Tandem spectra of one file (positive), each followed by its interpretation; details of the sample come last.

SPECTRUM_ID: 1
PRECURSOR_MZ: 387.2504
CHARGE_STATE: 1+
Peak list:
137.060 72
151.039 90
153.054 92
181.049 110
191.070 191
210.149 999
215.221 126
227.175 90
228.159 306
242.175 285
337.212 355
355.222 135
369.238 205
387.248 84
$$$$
Ion C19H35N2O6+, likely [M+H]+ of C19H34N2O6; structure open. RT 10.6 min.
Assigned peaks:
- m/z 387.248 precursor
- m/z 369.238 C19H33N2O5+
- m/z 355.222 C18H31N2O5+
- m/z 337.212 C18H29N2O4+
- m/z 242.175 C13H24NO3+
- m/z 228.159 C12H22NO3+
- m/z 227.175 C12H23N2O2+
- m/z 210.149 C12H20NO2+
- m/z 191.070 C11H11O3+
- m/z 181.049 C9H9O4+
- m/z 153.054 C8H9O3+
- m/z 151.039 C8H7O3+
- m/z 137.060 C8H9O2+

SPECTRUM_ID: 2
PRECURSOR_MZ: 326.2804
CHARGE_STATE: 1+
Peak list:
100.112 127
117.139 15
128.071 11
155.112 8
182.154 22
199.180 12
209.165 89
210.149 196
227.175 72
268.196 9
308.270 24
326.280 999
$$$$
The ion is C18H36N3O2+. RT 10.7 min.
Assigned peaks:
- m/z 326.280 precursor
- m/z 308.270 C18H34N3O+
- m/z 227.175 C12H23N2O2+
- m/z 210.149 C12H20NO2+
- m/z 209.165 C12H21N2O+
- m/z 199.180 C11H23N2O+
- m/z 182.154 C11H20NO+
- m/z 128.071 C6H10NO2+
- m/z 117.139 C6H17N2+
- m/z 100.112 C6H14N+

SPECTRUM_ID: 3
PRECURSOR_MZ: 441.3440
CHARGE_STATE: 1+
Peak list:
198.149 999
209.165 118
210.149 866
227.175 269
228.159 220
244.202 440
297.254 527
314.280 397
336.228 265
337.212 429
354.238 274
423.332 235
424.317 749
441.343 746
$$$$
Ion C23H45N4O4+, likely [M+H]+ of C23H44N4O4; structure open. RT 10.7 min.
Assigned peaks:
- m/z 441.343 precursor
- m/z 424.317 C23H42N3O4+
- m/z 423.332 C23H43N4O3+
- m/z 354.238 C18H32N3O4+
- m/z 314.280 C17H36N3O2+
- m/z 297.254 C17H33N2O2+
- m/z 244.202 C12H26N3O2+
- m/z 228.159 C12H22NO3+
- m/z 227.175 C12H23N2O2+
- m/z 210.149 C12H20NO2+
- m/z 209.165 C12H21N2O+
- m/z 198.149 C11H20NO2+

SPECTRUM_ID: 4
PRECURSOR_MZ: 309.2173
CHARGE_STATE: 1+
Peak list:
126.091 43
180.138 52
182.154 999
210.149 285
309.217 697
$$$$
Ion C17H29N2O3+, likely [M+H]+ of C17H28N2O3; structure open. RT 10.7 min.
Assigned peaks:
- m/z 309.217 precursor
- m/z 210.149 C12H20NO2+
- m/z 182.154 C11H20NO+
- m/z 180.138 C11H18NO+
- m/z 126.091 C7H12NO+

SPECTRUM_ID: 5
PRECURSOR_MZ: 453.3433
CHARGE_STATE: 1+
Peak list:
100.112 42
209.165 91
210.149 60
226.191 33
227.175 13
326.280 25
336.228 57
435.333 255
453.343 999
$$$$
The ion is C24H45N4O4+. Likely class: Lactams. RT 10.8 min.
Assigned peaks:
- m/z 453.343 precursor
- m/z 435.333 C24H43N4O3+
- m/z 336.228 C18H30N3O3+
- m/z 326.280 C18H36N3O2+
- m/z 227.175 C12H23N2O2+
- m/z 226.191 C12H24N3O+
- m/z 210.149 C12H20NO2+
- m/z 209.165 C12H21N2O+
- m/z 100.112 C6H14N+

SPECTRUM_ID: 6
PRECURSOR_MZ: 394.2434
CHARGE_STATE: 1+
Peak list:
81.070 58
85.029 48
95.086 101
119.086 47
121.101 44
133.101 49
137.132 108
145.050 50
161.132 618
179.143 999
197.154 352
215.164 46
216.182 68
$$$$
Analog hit: a known compound | CC(=O)CCC1=C(C)C(OC2OC(CO)C(O)C(O)C2O)C(O)CC1(C)C | [M+NH4]+ | delta -12.0000 | -C. So [M+NH4]+ of C18H32O8. The link is tentative. RT 10.8 min.
Assigned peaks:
- m/z 215.164 C12H23O3+
- m/z 197.154 C12H21O2+
- m/z 179.143 C12H19O+
- m/z 161.132 C12H17+
- m/z 145.050 C6H9O4+
- m/z 137.132 C10H17+
- m/z 133.101 C10H13+
- m/z 121.101 C9H13+
- m/z 119.086 C9H11+
- m/z 95.086 C7H11+
- m/z 85.029 C4H5O2+
- m/z 81.070 C6H9+

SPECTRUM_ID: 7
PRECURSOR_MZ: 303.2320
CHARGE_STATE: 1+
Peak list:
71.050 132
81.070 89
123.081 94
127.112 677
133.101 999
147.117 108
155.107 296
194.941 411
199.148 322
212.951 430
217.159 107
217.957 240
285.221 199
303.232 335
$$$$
The ion is C20H31O2+. RT 10.8 min.
Assigned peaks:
- m/z 303.232 precursor
- m/z 285.221 C20H29O+
- m/z 217.159 C15H21O+
- m/z 199.148 C15H19+
- m/z 155.107 C9H15O2+
- m/z 147.117 C11H15+
- m/z 133.101 C10H13+
- m/z 127.112 C8H15O+
- m/z 123.081 C8H11O+
- m/z 81.070 C6H9+
- m/z 71.050 C4H7O+

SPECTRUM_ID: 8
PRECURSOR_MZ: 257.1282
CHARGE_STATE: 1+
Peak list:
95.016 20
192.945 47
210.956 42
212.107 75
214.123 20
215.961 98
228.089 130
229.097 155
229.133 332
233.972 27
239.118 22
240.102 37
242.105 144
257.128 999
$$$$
The ion is C15H17N2O2+. RT 10.9 min.
Assigned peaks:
- m/z 257.128 precursor
- m/z 242.105 C14H14N2O2+•
- m/z 240.102 C15H14NO2+
- m/z 239.118 C15H15N2O+
- m/z 229.133 C14H17N2O+
- m/z 229.097 C13H13N2O2+
- m/z 228.089 C13H12N2O2+•
- m/z 214.123 C14H16NO+
- m/z 212.107 C14H14NO+

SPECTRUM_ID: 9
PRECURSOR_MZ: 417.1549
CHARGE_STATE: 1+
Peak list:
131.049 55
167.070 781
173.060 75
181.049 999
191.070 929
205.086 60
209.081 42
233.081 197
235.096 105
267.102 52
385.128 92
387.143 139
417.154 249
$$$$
The ion is C22H25O8+. Likely class: Furanoid lignans. RT 11.0 min.
Assigned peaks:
- m/z 417.154 precursor
- m/z 387.143 C21H23O7+
- m/z 385.128 C21H21O7+
- m/z 267.102 C17H15O3+
- m/z 235.096 C13H15O4+
- m/z 233.081 C13H13O4+
- m/z 209.081 C11H13O4+
- m/z 205.086 C12H13O3+
- m/z 191.070 C11H11O3+
- m/z 181.049 C9H9O4+
- m/z 173.060 C11H9O2+
- m/z 167.070 C9H11O3+
- m/z 131.049 C9H7O+

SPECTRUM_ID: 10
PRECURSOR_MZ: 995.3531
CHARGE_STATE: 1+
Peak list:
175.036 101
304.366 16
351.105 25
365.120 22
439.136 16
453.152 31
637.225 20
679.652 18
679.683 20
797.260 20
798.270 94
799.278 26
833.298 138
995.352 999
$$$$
Ion C48H60NaO21+, likely [M+Na]+ of C48H60O21; structure open. Likely class: Lignan glycosides. RT 11.0 min.
Possible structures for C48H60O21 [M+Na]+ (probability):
- COc1cc(C(O)C(CO)Oc2c(OC)cc(C3OCC4C(c5cc(OC)c(OC(CO)C(O)c6ccc(OC7OC(CO)C(O)C(O)C7O)c(OC)c6)c(OC)c5)OCC34)cc2OC)ccc1O (in silico) (8%)
- COc1cc(C(O)C(CO)Oc2c(OC)cc(C3CC4OC(c5cc(OC)c(OC(CO)C(O)c6ccc(OC7OC(CO)C(O)C(O)C7O)c(OC)c6)c(OC)c5)CC4O3)cc2OC)ccc1O (in silico) (6%)
- something else (86%)
Assigned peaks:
- m/z 995.352 precursor
- m/z 833.298 C42H50NaO16+
- m/z 797.260 C38H46NaO17+
- m/z 637.225 C32H38NaO12+
- m/z 453.152 C23H26NaO8+
- m/z 439.136 C22H24NaO8+
- m/z 365.120 C16H22NaO8+
- m/z 351.105 C15H20NaO8+
- m/z 175.036 C8H8NaO3+

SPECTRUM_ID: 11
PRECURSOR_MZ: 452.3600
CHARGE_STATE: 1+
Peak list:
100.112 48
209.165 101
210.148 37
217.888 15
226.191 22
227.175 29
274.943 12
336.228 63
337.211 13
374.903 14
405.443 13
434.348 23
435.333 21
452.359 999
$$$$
Tentative composition C24H46N5O3+. RT 11.0 min.
Assigned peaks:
- m/z 452.359 precursor
- m/z 435.333 C24H43N4O3+
- m/z 434.348 C24H44N5O2+
- m/z 336.228 C18H30N3O3+
- m/z 227.175 C12H23N2O2+
- m/z 226.191 C12H24N3O+
- m/z 210.148 C12H20NO2+
- m/z 209.165 C12H21N2O+
- m/z 100.112 C6H14N+

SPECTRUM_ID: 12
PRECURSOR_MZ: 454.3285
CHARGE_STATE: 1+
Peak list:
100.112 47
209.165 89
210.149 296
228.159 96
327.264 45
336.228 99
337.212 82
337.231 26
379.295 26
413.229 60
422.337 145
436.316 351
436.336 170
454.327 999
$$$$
Ion C24H44N3O5+, likely [M+H]+ of C24H43N3O5; structure open. RT 11.0 min.
Assigned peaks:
- m/z 454.327 precursor
- m/z 436.316 C24H42N3O4+
- m/z 379.295 C22H39N2O3+
- m/z 337.212 C18H29N2O4+
- m/z 336.228 C18H30N3O3+
- m/z 327.264 C18H35N2O3+
- m/z 228.159 C12H22NO3+
- m/z 210.149 C12H20NO2+
- m/z 209.165 C12H21N2O+
- m/z 100.112 C6H14N+

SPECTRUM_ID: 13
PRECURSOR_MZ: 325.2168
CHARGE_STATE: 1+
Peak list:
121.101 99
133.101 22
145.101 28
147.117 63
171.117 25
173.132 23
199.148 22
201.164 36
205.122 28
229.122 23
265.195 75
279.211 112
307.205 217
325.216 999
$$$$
The ion is C22H29O2+. RT 11.1 min.
Assigned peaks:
- m/z 325.216 precursor
- m/z 307.205 C22H27O+
- m/z 279.211 C21H27+
- m/z 265.195 C20H25+
- m/z 229.122 C15H17O2+
- m/z 205.122 C13H17O2+
- m/z 201.164 C15H21+
- m/z 199.148 C15H19+
- m/z 173.132 C13H17+
- m/z 171.117 C13H15+
- m/z 147.117 C11H15+
- m/z 145.101 C11H13+
- m/z 133.101 C10H13+
- m/z 121.101 C9H13+

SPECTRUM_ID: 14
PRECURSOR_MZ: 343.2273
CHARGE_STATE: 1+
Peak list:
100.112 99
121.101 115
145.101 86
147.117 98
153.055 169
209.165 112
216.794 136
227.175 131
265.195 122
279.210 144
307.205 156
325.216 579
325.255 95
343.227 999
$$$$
The ion is C22H31O3+. RT 11.1 min.
Assigned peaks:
- m/z 343.227 precursor
- m/z 325.216 C22H29O2+
- m/z 307.205 C22H27O+
- m/z 279.210 C21H27+
- m/z 265.195 C20H25+
- m/z 153.055 C8H9O3+
- m/z 147.117 C11H15+
- m/z 145.101 C11H13+
- m/z 121.101 C9H13+

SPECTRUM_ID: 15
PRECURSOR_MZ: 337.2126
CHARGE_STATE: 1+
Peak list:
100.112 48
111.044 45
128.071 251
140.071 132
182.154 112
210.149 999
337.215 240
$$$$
Tentative composition C18H29N2O4+. RT 11.2 min.
Assigned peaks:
- m/z 337.215 precursor
- m/z 210.149 C12H20NO2+
- m/z 182.154 C11H20NO+
- m/z 140.071 C7H10NO2+
- m/z 128.071 C6H10NO2+
- m/z 111.044 C6H7O2+
- m/z 100.112 C6H14N+

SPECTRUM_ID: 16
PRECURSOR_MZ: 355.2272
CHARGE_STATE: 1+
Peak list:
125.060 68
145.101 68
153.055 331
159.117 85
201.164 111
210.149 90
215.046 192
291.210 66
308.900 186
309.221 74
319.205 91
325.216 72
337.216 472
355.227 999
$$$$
The ion is C23H31O3+. RT 11.2 min.
Assigned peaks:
- m/z 355.227 precursor
- m/z 337.216 C23H29O2+
- m/z 325.216 C22H29O2+
- m/z 319.205 C23H27O+
- m/z 309.221 C22H29O+
- m/z 291.210 C22H27+
- m/z 201.164 C15H21+
- m/z 159.117 C12H15+
- m/z 153.055 C8H9O3+
- m/z 145.101 C11H13+
- m/z 125.060 C7H9O2+

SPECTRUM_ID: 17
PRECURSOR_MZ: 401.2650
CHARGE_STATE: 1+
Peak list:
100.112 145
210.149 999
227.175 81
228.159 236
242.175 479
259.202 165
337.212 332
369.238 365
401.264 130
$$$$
The ion is C20H37N2O6+. Likely class: Fatty Acyls. RT 11.2 min.
Assigned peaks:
- m/z 401.264 precursor
- m/z 369.238 C19H33N2O5+
- m/z 337.212 C18H29N2O4+
- m/z 259.202 C13H27N2O3+
- m/z 242.175 C13H24NO3+
- m/z 228.159 C12H22NO3+
- m/z 227.175 C12H23N2O2+
- m/z 210.149 C12H20NO2+
- m/z 100.112 C6H14N+

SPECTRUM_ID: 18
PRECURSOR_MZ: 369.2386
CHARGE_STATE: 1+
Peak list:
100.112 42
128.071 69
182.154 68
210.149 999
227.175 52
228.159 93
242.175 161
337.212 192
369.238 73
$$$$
The ion is C19H33N2O5+. RT 11.3 min.
Assigned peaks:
- m/z 369.238 precursor
- m/z 337.212 C18H29N2O4+
- m/z 242.175 C13H24NO3+
- m/z 228.159 C12H22NO3+
- m/z 227.175 C12H23N2O2+
- m/z 210.149 C12H20NO2+
- m/z 182.154 C11H20NO+
- m/z 128.071 C6H10NO2+
- m/z 100.112 C6H14N+

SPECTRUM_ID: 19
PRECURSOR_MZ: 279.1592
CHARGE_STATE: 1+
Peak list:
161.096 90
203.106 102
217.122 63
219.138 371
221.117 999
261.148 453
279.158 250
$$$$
The ion is C16H23O4+. RT 11.3 min.
Assigned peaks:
- m/z 279.158 precursor
- m/z 261.148 C16H21O3+
- m/z 221.117 C13H17O3+
- m/z 219.138 C14H19O2+
- m/z 217.122 C14H17O2+
- m/z 203.106 C13H15O2+
- m/z 161.096 C11H13O+

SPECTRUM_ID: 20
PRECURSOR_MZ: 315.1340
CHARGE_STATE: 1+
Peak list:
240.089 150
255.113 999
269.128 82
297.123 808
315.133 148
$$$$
Ion C17H19N2O4+, likely [M+H]+ of C17H18N2O4; structure open. RT 11.3 min.
Assigned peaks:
- m/z 315.133 precursor
- m/z 297.123 C17H17N2O3+
- m/z 269.128 C16H17N2O2+
- m/z 255.113 C15H15N2O2+
- m/z 240.089 C14H12N2O2+•

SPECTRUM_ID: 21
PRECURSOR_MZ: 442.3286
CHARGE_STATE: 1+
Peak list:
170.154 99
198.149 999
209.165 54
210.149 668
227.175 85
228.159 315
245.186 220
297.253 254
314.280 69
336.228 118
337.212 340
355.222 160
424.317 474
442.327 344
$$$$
Ion C23H44N3O5+, likely [M+H]+ of C23H43N3O5; structure open. RT 11.4 min.
Assigned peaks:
- m/z 442.327 precursor
- m/z 424.317 C23H42N3O4+
- m/z 355.222 C18H31N2O5+
- m/z 314.280 C17H36N3O2+
- m/z 297.253 C17H33N2O2+
- m/z 245.186 C12H25N2O3+
- m/z 228.159 C12H22NO3+
- m/z 227.175 C12H23N2O2+
- m/z 210.149 C12H20NO2+
- m/z 209.165 C12H21N2O+
- m/z 198.149 C11H20NO2+
- m/z 170.154 C10H20NO+

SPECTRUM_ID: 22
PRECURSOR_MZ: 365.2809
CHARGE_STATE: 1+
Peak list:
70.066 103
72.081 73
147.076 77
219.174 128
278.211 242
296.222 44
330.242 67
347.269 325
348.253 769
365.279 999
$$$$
Ion C21H37N2O3+, likely [M+H]+ of C21H36N2O3; structure open. RT 11.4 min.
Assigned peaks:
- m/z 365.279 precursor
- m/z 348.253 C21H34NO3+
- m/z 347.269 C21H35N2O2+
- m/z 330.242 C21H32NO2+
- m/z 296.222 C17H30NO3+
- m/z 278.211 C17H28NO2+
- m/z 219.174 C15H23O+
- m/z 147.076 C5H11N2O3+
- m/z 72.081 C4H10N+
- m/z 70.066 C4H8N+

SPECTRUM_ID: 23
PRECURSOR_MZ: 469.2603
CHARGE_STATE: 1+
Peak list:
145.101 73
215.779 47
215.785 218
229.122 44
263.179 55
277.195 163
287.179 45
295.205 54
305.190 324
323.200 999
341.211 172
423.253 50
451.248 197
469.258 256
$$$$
The ion is C28H37O6+. Likely class: Steroids and steroid derivatives. RT 11.5 min.
Assigned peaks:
- m/z 469.258 precursor
- m/z 451.248 C28H35O5+
- m/z 423.253 C27H35O4+
- m/z 341.211 C22H29O3+
- m/z 323.200 C22H27O2+
- m/z 305.190 C22H25O+
- m/z 295.205 C21H27O+
- m/z 287.179 C22H23+
- m/z 277.195 C21H25+
- m/z 263.179 C20H23+
- m/z 229.122 C15H17O2+
- m/z 145.101 C11H13+

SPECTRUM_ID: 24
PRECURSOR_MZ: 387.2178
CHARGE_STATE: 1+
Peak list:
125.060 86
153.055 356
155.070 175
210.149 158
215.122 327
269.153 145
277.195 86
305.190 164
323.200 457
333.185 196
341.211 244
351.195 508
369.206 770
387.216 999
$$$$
The ion is C23H31O5+. RT 11.6 min.
Assigned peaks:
- m/z 387.216 precursor
- m/z 369.206 C23H29O4+
- m/z 351.195 C23H27O3+
- m/z 341.211 C22H29O3+
- m/z 333.185 C23H25O2+
- m/z 323.200 C22H27O2+
- m/z 305.190 C22H25O+
- m/z 277.195 C21H25+
- m/z 269.153 C18H21O2+
- m/z 155.070 C8H11O3+
- m/z 153.055 C8H9O3+
- m/z 125.060 C7H9O2+

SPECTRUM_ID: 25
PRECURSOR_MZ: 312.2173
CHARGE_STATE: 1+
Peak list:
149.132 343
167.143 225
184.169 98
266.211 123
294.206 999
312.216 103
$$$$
The ion is C17H30NO4+. RT 11.6 min.
Assigned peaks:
- m/z 312.216 precursor
- m/z 294.206 C17H28NO3+
- m/z 266.211 C16H28NO2+
- m/z 184.169 C11H22NO+
- m/z 167.143 C11H19O+
- m/z 149.132 C11H17+

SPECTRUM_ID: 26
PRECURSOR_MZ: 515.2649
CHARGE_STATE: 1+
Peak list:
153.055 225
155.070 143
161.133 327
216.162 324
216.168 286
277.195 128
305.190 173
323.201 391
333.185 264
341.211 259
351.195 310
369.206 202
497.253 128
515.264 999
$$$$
The ion is C29H39O8+. RT 11.7 min.
Possible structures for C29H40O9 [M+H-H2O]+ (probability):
- calactin, CC1CC(O)C2(O)OC3CC4(C=O)C(CCC5C4CCC4(C)C(C6=CC(=O)OC6)CCC54O)CC3OC2O1 (14%)
- something else (86%)
Assigned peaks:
- m/z 515.264 precursor
- m/z 497.253 C29H37O7+
- m/z 369.206 C23H29O4+
- m/z 351.195 C23H27O3+
- m/z 341.211 C22H29O3+
- m/z 333.185 C23H25O2+
- m/z 323.201 C22H27O2+
- m/z 305.190 C22H25O+
- m/z 277.195 C21H25+
- m/z 161.133 C12H17+
- m/z 155.070 C8H11O3+
- m/z 153.055 C8H9O3+

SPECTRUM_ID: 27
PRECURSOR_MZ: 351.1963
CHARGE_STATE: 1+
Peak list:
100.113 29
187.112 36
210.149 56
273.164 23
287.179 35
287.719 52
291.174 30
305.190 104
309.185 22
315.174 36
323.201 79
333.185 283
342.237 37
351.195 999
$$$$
The ion is C23H27O3+. Possibly formed in the source. RT 11.7 min.
Assigned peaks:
- m/z 351.195 precursor
- m/z 333.185 C23H25O2+
- m/z 323.201 C22H27O2+
- m/z 315.174 C23H23O+
- m/z 309.185 C21H25O2+
- m/z 305.190 C22H25O+
- m/z 291.174 C21H23O+
- m/z 287.179 C22H23+
- m/z 273.164 C21H21+
- m/z 187.112 C13H15O+

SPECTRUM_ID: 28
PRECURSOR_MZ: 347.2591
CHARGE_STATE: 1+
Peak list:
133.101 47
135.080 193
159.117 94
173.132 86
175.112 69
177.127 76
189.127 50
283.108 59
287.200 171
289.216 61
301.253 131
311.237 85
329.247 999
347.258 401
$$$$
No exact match. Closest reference: a known compound, COC(=O)CCC(C)C1CCC2C3CC(=O)C4CC(O)CCC4(C)C3CCC12C ([M+H]+ 405.2999), shifted by -58.0419 (-C3H6O). So [M+H]+ of C22H34O3. The formula is firmer than the structure. RT 11.9 min.
Assigned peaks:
- m/z 347.258 precursor
- m/z 189.127 C13H17O+
- m/z 177.127 C12H17O+
- m/z 175.112 C12H15O+
- m/z 173.132 C13H17+
- m/z 159.117 C12H15+
- m/z 135.080 C9H11O+
- m/z 133.101 C10H13+

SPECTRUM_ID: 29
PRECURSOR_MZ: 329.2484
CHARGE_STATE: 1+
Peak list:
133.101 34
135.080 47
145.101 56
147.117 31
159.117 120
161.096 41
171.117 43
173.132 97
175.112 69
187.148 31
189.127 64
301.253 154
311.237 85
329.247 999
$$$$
The ion is C22H33O2+. May be an in-source fragment of scan 28. RT 11.9 min.
Assigned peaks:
- m/z 329.247 precursor
- m/z 311.237 C22H31O+
- m/z 301.253 C21H33O+
- m/z 189.127 C13H17O+
- m/z 187.148 C14H19+
- m/z 175.112 C12H15O+
- m/z 173.132 C13H17+
- m/z 171.117 C13H15+
- m/z 161.096 C11H13O+
- m/z 159.117 C12H15+
- m/z 147.117 C11H15+
- m/z 145.101 C11H13+
- m/z 135.080 C9H11O+
- m/z 133.101 C10H13+

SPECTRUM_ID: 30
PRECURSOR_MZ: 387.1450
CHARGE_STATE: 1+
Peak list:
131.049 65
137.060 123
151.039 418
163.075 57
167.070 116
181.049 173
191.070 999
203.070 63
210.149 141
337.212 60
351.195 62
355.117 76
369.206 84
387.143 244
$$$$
The ion is C21H23O7+. RT 11.9 min.
Assigned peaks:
- m/z 387.143 precursor
- m/z 355.117 C20H19O6+
- m/z 203.070 C12H11O3+
- m/z 191.070 C11H11O3+
- m/z 181.049 C9H9O4+
- m/z 167.070 C9H11O3+
- m/z 163.075 C10H11O2+
- m/z 151.039 C8H7O3+
- m/z 137.060 C8H9O2+
- m/z 131.049 C9H7O+

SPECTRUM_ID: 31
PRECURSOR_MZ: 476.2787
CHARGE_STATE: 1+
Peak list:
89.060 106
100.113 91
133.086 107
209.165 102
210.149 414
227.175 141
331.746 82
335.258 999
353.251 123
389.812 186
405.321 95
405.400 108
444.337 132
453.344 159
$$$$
Level 3: LPE 18:3 | C23H42NO7P | [M+H]+. RT 11.9 min.
Assigned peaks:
- m/z 335.258 C21H35O3+
- m/z 210.149 C12H20NO2+
- m/z 133.086 C6H13O3+
- m/z 100.113 C6H14N+
- m/z 89.060 C4H9O2+

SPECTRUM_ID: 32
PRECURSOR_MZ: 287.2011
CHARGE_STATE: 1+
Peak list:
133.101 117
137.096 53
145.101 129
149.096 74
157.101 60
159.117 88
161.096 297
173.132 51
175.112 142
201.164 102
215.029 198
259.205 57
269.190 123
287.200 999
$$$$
The ion is C19H27O2+. May be an in-source fragment of scan 28. RT 11.9 min.
Assigned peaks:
- m/z 287.200 precursor
- m/z 269.190 C19H25O+
- m/z 259.205 C18H27O+
- m/z 201.164 C15H21+
- m/z 175.112 C12H15O+
- m/z 173.132 C13H17+
- m/z 161.096 C11H13O+
- m/z 159.117 C12H15+
- m/z 157.101 C12H13+
- m/z 149.096 C10H13O+
- m/z 145.101 C11H13+
- m/z 137.096 C9H13O+
- m/z 133.101 C10H13+

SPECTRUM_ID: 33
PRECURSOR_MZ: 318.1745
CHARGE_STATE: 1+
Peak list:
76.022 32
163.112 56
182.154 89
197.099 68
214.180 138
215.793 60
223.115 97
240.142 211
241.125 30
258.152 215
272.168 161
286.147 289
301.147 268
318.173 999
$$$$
Ion C15H28NO4S+, likely [M+H]+ of C15H27NO4S; structure open. Likely class: Carboxylic acids and derivatives. RT 12.0 min.
Possible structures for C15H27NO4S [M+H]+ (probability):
- COC(=O)CCCCCCCCCC1NC(C(=O)O)CS1 (in silico) (18%)
- something else (82%)
Assigned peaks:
- m/z 318.173 precursor
- m/z 301.147 C15H25O4S+
- m/z 286.147 C14H24NO3S+
- m/z 272.168 C14H26NO2S+
- m/z 258.152 C13H24NO2S+
- m/z 241.125 C13H21O2S+
- m/z 240.142 C13H22NOS+
- m/z 223.115 C13H19OS+
- m/z 214.180 C12H24NO2+
- m/z 197.099 C11H17OS+
- m/z 182.154 C11H20NO+
- m/z 163.112 C11H15O+
- m/z 76.022 C2H6NS+

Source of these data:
Species: Euploea core
Mass spectrometer: Q Exactive
Study design: Untargeted metabolomics of a gut segment (midgut, MG1) from the butterfly Euploea core.
Title: Euploeacore ECMG1gutsegment untargeted mzxml
